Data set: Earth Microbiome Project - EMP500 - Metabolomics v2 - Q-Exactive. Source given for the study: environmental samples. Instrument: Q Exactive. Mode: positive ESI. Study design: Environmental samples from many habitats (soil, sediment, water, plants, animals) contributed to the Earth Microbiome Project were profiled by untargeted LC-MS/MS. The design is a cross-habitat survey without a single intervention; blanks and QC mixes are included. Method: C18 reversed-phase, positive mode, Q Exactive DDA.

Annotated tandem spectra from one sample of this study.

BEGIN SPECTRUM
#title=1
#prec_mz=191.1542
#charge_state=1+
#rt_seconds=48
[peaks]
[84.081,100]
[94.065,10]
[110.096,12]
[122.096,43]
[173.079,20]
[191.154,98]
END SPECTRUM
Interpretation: Peaks explained: 122.096 C8H12N+, 84.081 C5H10N+. Likely formula C12H18N2 ([M+H]+, ion C12H19N2+).

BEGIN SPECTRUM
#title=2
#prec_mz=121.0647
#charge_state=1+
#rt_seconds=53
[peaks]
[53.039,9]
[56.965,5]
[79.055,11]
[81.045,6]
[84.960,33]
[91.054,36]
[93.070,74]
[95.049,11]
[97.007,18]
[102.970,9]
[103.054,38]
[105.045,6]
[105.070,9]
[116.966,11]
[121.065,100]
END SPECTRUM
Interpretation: Main product ions: 103.054 C8H7+, 95.049 C6H7O+, 93.070 C7H9+, 91.054 C7H7+, 79.055 C6H7+, 53.039 C4H5+. The ion is C8H9O+.

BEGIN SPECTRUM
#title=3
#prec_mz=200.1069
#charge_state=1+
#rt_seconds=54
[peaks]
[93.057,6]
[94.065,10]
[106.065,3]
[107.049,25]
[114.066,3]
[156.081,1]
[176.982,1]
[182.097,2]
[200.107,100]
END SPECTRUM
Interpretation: Main product ions: 182.097 C13H12N+, 107.049 C7H7O+, 106.065 C7H8N+, 94.065 C6H8N+. Likely formula C13H13NO ([M+H]+, ion C13H14NO+).

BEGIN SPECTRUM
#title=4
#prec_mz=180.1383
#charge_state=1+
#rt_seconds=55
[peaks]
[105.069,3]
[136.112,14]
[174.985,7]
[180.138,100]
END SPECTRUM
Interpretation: Fragment formulas: 136.112 C9H14N+, 105.069 C8H9+. The ion is C11H18NO+.

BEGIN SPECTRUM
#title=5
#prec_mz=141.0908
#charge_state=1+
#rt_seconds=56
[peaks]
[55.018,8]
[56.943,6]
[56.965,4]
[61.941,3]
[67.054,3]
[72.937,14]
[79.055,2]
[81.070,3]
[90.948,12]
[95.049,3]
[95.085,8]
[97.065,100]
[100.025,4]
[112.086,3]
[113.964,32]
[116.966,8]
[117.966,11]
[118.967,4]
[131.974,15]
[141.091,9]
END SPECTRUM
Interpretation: The ion is C8H13O2+.
Candidates for C8H12O2 [M+H]+, with the chance of each: ethenyl hex-2-enoate, C=COC(=O)C=CCCC, p=0.23; 6-ethenoxyhex-1-en-3-one, C=COCCCC(=O)C=C, p=0.07; CCCC=CC(=O)CC=O (in silico), p=0.05; 5-oxooct-6-enal, CC=CC(=O)CCCC=O, p=0.04; ethenyl 4-methylpent-2-enoate, C=COC(=O)C=CC(C)C, p=0.04; none of these, p=0.57
